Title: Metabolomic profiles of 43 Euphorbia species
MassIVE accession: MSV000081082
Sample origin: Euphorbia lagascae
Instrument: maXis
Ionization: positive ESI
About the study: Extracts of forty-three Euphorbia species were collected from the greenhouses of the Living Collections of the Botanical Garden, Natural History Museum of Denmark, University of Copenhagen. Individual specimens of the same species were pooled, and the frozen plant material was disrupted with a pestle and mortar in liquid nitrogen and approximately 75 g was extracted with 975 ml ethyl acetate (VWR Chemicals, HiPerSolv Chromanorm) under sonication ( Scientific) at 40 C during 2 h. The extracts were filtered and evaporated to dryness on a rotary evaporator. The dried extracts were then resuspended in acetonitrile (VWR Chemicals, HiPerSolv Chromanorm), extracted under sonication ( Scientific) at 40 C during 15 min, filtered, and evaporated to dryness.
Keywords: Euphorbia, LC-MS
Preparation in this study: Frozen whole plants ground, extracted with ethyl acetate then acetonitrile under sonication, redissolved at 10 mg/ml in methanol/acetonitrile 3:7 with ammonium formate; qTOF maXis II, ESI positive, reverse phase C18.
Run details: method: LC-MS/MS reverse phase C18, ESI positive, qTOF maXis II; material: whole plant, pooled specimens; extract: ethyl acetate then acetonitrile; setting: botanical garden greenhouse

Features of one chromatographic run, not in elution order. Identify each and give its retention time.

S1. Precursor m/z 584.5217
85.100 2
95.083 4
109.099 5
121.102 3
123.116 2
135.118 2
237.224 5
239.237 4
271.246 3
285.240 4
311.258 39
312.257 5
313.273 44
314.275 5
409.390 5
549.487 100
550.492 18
Ion formula C35H70NO5+; adduct and structure open. Class: Glycerolipids. Confidence 0.99. It comes off at 19.38 min.
Peaks: m/z 285.240 C17H33O3+; m/z 311.258 C22H33N+•; m/z 313.273 C22H35N+•; m/z 549.487 C35H65O4+

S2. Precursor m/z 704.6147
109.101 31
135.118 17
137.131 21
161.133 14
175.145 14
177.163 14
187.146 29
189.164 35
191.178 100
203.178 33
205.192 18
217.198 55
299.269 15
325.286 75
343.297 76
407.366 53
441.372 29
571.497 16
Ion C44H82NO5+, likely [M+NH4]+ of C44H78O5; structure open. Confidence 0.93. It comes off at 20.00 min.
Peaks: m/z 109.101 C8H13+; m/z 137.131 C10H17+; m/z 177.163 C13H21+; m/z 187.146 C14H19+; m/z 191.178 C14H23+; m/z 203.178 C15H23+; m/z 205.192 C15H25+; m/z 325.286 C24H37+; m/z 343.297 C24H39O+

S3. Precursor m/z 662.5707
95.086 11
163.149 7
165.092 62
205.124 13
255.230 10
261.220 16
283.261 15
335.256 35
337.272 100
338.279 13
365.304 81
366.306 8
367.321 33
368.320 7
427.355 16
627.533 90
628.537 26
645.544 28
[M+NH4]+ of DG 38:4, C41H72O5 (rule-based lipid annotation). Only the total of carbons and double bonds is known. It comes off at 19.92 min.
Peaks: m/z 255.230 C16H31O2+; m/z 261.220 C18H29O+; m/z 283.261 C18H35O2+; m/z 335.256 C21H35O3+; m/z 337.272 C21H37O3+; m/z 365.304 C23H41O3+; m/z 627.533 C41H71O4+; m/z 645.544 C41H73O5+

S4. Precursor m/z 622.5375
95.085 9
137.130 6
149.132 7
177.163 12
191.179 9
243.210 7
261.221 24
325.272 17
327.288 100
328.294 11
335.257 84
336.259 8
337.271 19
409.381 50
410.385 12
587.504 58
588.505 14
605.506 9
diacylglycerol; DG 17:0_18:3; C38H68O5; [M+NH4]+. Chain lengths come from the fragments; sn-positions and double-bond positions are open. It comes off at 19.30 min.
Peaks: m/z 95.085 C7H11+; m/z 177.163 C13H21+; m/z 191.179 C14H23+; m/z 243.210 C18H27+; m/z 261.221 C18H29O+; m/z 325.272 C20H37O3+; m/z 327.288 C20H39O3+; m/z 335.257 C21H35O3+; m/z 337.271 C21H37O3+

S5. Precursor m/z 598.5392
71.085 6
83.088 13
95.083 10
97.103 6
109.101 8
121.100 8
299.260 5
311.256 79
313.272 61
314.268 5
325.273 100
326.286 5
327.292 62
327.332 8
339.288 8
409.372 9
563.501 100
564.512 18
Ion formula C36H72NO5+; adduct and structure open. Class: Glycerolipids. Confidence 0.99. It comes off at 20.04 min.
Peaks: m/z 71.085 C5H11+; m/z 109.101 C8H13+; m/z 311.256 C19H35O3+; m/z 313.272 C19H37O3+; m/z 314.268 C18H36NO3+; m/z 325.273 C23H35N+•; m/z 339.288 C21H39O3+; m/z 563.501 C36H67O4+

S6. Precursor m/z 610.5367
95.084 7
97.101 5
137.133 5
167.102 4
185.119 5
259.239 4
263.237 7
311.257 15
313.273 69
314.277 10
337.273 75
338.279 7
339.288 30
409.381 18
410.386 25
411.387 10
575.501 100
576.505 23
Fragments are those of a diacylglycerol. Mass fits DG 34:2, C37H68O5, as [M+NH4]+. Only the total of carbons and double bonds is known. It comes off at 19.92 min.
Peaks: m/z 95.084 C7H11+; m/z 97.101 C7H13+; m/z 259.239 C19H31+; m/z 311.257 C19H35O3+; m/z 313.273 C19H37O3+; m/z 337.273 C21H37O3+; m/z 339.288 C21H39O3+; m/z 575.501 C37H67O4+

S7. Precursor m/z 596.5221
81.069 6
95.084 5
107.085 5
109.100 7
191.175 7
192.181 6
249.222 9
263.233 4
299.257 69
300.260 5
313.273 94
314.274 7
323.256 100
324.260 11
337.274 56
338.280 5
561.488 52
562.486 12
diacylglycerol; DG 33:2; C36H66O5; [M+NH4]+. It comes off at 19.26 min.
Peaks: m/z 81.069 C6H9+; m/z 95.084 C7H11+; m/z 107.085 C8H11+; m/z 109.100 C8H13+; m/z 299.257 C18H35O3+; m/z 313.273 C19H37O3+; m/z 323.256 C20H35O3+
